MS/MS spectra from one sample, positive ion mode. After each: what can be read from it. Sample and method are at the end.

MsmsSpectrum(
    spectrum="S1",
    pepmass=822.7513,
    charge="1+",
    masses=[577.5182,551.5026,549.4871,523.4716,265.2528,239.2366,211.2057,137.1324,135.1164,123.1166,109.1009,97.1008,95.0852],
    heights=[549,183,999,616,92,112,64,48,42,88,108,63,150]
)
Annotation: Lipid: TG 48:1 (C51H96O6, [M+NH4]+). Observed at 1647 s.

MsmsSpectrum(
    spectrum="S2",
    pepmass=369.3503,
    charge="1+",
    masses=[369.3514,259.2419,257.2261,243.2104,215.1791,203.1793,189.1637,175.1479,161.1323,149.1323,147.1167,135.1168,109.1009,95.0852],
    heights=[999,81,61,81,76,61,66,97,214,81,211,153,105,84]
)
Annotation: Composition C27H45+; not identified further. Likely class: Steroids and steroid derivatives. (p = 1.00). Observed at 1650 s.

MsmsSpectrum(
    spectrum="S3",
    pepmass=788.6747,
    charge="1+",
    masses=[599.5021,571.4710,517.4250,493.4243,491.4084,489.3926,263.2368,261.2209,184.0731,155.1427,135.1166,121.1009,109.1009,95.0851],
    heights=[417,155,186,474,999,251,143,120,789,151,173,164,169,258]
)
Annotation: Level 3: TG 46:4 | C49H86O6 | [M+NH4]+. Sum composition; the individual chains are not resolved. Observed at 1524 s.

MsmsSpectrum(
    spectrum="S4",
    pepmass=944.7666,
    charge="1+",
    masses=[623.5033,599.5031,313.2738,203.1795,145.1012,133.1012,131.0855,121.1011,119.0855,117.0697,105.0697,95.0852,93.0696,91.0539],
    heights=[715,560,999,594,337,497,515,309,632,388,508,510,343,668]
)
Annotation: Level 3: TG 58:10 | C61H98O6 | [M+NH4]+. Sum composition; the individual chains are not resolved. Observed at 1599 s.

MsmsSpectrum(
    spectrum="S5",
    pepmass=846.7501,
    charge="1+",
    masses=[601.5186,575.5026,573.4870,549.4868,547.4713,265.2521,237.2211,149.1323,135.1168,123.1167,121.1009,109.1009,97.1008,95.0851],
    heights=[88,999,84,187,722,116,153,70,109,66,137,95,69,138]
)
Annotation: Lipid: TG 50:3 (C53H96O6, [M+NH4]+). Sum composition; the individual chains are not resolved. Observed at 1619 s.

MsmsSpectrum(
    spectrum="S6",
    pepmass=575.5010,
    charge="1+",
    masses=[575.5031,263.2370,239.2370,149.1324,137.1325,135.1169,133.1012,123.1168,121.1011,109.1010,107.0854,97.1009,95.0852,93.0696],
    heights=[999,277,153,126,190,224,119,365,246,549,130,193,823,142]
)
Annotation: Composition C37H67O4+; not identified further. (p = 0.99). Observed at 1628 s.

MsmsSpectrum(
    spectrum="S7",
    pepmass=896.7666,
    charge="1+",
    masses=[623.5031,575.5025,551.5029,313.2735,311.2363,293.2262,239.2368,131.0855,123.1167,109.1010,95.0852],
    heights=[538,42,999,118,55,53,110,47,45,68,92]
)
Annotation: triacylglycerol; TG 54:6; C57H98O6; [M+NH4]+. Only the total of carbons and double bonds is known. Observed at 1634 s.

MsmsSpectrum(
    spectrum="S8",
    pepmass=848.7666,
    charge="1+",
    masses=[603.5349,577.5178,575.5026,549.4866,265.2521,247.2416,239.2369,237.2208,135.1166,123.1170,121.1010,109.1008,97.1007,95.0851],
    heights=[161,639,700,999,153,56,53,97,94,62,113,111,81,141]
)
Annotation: Level 3: TG 50:2 | C53H98O6 | [M+NH4]+. Observed at 1647 s.

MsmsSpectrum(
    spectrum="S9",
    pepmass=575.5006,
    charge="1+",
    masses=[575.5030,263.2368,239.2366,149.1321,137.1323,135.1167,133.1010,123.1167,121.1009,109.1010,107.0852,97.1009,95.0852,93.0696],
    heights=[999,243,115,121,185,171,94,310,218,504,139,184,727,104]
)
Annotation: Likely formula C37H68O5 ([M+H-H2O]+, ion C37H67O4+). Likely class: Glycerolipids. (p = 0.95). Observed at 1654 s.

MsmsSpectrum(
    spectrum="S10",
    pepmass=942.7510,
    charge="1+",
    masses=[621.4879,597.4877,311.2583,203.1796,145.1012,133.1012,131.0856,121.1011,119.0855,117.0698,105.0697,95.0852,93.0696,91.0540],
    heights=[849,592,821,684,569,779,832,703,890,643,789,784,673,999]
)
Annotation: Likely formula C61H96O6 ([M+NH4]+, ion C61H100NO6+). Likely class: Glycerolipids. (p = 0.98). Observed at 1566 s.

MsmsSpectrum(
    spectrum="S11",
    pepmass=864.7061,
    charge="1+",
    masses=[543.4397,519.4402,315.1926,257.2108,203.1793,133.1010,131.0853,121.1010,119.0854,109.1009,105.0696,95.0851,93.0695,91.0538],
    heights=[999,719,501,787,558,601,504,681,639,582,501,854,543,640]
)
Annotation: Likely formula C55H90O6 ([M+NH4]+, ion C55H94NO6+). Likely class: Glycerolipids. (p = 0.97). Observed at 1542 s.

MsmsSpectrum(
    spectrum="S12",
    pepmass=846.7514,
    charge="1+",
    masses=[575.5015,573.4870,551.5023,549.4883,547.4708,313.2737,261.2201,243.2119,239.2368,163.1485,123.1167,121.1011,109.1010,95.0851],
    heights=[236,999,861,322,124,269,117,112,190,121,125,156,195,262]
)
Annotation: Level 3: TG 50:3 | C53H96O6 | [M+NH4]+. Sum composition; the individual chains are not resolved. Observed at 1635 s.

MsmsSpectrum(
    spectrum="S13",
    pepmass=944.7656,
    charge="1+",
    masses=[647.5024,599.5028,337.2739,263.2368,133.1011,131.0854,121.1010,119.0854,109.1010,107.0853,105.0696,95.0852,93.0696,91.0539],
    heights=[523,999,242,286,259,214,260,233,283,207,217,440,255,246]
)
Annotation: Level 3: TG 58:10 | C61H98O6 | [M+NH4]+. Only the total of carbons and double bonds is known. Observed at 1577 s.

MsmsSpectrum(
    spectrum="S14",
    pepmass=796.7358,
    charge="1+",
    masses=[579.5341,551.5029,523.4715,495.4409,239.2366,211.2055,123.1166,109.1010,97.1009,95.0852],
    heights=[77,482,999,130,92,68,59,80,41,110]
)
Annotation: [M+NH4]+ of TG 46:0, C49H94O6 (rule-based lipid annotation). Sum composition; the individual chains are not resolved. Observed at 1652 s.

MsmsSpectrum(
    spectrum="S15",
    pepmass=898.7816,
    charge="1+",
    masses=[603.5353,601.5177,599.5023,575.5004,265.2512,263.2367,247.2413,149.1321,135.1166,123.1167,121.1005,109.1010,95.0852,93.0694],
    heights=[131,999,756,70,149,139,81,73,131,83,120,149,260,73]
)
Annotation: triacylglycerol; TG 54:5; C57H100O6; [M+NH4]+. Sum composition; the individual chains are not resolved. Observed at 1631 s.

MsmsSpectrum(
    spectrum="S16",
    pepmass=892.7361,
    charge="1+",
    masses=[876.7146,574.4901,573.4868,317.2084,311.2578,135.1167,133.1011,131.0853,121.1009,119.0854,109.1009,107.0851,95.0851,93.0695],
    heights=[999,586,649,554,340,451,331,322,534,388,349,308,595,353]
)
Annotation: triacylglycerol; TG 54:8; C57H94O6; [M+NH4]+. Sum composition; the individual chains are not resolved. Observed at 1561 s.

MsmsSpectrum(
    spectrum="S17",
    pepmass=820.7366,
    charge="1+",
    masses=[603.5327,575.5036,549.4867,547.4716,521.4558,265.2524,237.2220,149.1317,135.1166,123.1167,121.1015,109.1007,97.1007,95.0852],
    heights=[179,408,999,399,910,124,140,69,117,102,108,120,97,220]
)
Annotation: [M+NH4]+ of TG 48:2, C51H94O6 (rule-based lipid annotation). Observed at 1617 s.

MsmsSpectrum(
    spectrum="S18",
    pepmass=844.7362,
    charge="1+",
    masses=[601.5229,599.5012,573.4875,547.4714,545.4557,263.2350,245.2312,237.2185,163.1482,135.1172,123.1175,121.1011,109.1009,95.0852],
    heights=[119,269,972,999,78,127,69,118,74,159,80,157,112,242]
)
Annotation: Lipid: TG 50:4 (C53H94O6, [M+NH4]+). Observed at 1592 s.

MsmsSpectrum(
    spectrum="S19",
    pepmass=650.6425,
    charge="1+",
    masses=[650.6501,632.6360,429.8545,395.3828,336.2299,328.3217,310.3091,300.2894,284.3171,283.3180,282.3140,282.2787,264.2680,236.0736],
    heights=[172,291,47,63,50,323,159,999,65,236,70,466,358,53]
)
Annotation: Fragments are those of a ceramide. Mass fits Cer 18:1;O2/24:0, C42H83NO3, as [M+H]+. Double-bond positions are not determined. Observed at 1514 s.

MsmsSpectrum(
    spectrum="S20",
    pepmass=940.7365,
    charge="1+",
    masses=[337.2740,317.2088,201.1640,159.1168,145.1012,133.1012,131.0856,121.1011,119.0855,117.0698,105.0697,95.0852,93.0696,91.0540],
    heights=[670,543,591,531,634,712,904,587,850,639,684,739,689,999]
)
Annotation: Likely formula C61H94O6 ([M+NH4]+, ion C61H98NO6+). Likely class: Glycerolipids. (p = 0.99). Observed at 1533 s.

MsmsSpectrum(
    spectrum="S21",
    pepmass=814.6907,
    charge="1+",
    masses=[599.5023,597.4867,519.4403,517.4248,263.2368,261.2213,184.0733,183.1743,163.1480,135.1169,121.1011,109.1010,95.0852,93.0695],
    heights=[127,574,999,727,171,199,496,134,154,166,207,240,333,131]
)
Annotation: Level 3: TG 48:5 | C51H88O6 | [M+NH4]+. Observed at 1534 s.

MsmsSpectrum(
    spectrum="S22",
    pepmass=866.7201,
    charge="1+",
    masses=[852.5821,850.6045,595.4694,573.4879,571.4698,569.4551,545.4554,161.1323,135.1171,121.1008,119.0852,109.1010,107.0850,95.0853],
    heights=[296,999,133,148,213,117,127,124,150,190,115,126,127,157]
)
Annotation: triacylglycerol; TG 52:7; C55H92O6; [M+NH4]+. Sum composition; the individual chains are not resolved. Observed at 1551 s.

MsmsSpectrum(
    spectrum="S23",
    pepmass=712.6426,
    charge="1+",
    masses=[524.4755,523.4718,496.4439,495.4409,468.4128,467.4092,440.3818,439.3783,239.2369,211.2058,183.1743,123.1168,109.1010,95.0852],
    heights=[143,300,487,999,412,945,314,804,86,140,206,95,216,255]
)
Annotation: Lipid: TG 40:0 (C43H82O6, [M+NH4]+). Only the total of carbons and double bonds is known. Observed at 1545 s.

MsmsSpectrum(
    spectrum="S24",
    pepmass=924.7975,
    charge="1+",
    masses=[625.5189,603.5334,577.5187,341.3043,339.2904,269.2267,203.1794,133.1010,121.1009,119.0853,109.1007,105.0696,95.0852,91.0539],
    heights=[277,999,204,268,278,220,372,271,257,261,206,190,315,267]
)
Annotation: triacylglycerol; TG 56:6; C59H102O6; [M+NH4]+. Observed at 1651 s.

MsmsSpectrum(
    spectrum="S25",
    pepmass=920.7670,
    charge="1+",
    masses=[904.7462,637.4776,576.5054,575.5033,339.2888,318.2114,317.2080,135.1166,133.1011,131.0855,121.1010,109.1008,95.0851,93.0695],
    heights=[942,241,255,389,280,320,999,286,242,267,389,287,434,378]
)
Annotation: triacylglycerol; TG 56:8; C59H98O6; [M+NH4]+. Observed at 1602 s.

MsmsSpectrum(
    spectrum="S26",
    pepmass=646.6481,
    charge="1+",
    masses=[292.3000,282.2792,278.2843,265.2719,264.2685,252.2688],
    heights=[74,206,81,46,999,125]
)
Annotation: Fragments are those of a ceramide. Mass fits Cer 18:1;O2/25:0, C43H85NO3, as [M+H-H2O]+. Observed at 1532 s.

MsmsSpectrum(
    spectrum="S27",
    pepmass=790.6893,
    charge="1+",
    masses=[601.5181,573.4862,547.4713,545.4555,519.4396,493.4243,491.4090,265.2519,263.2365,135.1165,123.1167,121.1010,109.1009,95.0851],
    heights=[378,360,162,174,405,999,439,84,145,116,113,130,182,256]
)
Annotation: triacylglycerol; TG 46:3; C49H88O6; [M+NH4]+. Only the total of carbons and double bonds is known. Observed at 1556 s.

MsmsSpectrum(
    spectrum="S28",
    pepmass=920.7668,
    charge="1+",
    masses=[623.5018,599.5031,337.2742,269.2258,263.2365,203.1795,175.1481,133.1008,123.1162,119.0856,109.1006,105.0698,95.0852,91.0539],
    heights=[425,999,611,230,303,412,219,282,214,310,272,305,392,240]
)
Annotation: Lipid: TG 56:8 (C59H98O6, [M+NH4]+). Only the total of carbons and double bonds is known. Observed at 1591 s.

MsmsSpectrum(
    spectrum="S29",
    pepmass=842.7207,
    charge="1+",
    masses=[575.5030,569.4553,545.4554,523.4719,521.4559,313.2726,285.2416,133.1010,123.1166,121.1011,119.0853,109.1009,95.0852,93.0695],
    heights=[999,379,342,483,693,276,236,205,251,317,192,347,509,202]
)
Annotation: [M+NH4]+ of TG 50:5, C53H92O6 (rule-based lipid annotation). Observed at 1587 s.

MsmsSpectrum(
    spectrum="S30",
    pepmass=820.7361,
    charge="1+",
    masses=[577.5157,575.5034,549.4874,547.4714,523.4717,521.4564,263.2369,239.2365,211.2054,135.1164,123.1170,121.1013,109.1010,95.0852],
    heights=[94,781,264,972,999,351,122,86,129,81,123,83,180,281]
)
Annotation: triacylglycerol; TG 48:2; C51H94O6; [M+NH4]+. Observed at 1624 s.

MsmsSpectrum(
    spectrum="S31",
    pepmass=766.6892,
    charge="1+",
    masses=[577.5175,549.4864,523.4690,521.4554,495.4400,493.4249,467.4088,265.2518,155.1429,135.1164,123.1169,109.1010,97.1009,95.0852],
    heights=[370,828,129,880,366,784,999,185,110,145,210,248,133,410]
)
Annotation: triacylglycerol; TG 44:1; C47H88O6; [M+NH4]+. Sum composition; the individual chains are not resolved. Observed at 1585 s.

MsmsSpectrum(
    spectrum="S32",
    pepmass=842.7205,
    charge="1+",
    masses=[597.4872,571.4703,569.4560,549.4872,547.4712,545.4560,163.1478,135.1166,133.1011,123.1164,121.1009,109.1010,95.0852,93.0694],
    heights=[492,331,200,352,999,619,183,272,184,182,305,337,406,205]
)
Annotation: [M+NH4]+ of TG 50:5, C53H92O6 (rule-based lipid annotation). Only the total of carbons and double bonds is known. Observed at 1576 s.

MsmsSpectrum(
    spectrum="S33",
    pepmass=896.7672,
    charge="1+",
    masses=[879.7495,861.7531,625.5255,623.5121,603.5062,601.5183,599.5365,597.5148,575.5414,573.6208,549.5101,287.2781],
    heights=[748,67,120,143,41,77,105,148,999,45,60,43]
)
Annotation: Composition C57H102NO6+; not identified further. Likely class: Glycerolipids. (p = 0.97). Observed at 1616 s.

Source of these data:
Source: Homo sapiens
Material: plasma
Method: LC-MS positive mode, Orbitrap Velos, CSH column
Extract: modified Folch chloroform/methanol
Project: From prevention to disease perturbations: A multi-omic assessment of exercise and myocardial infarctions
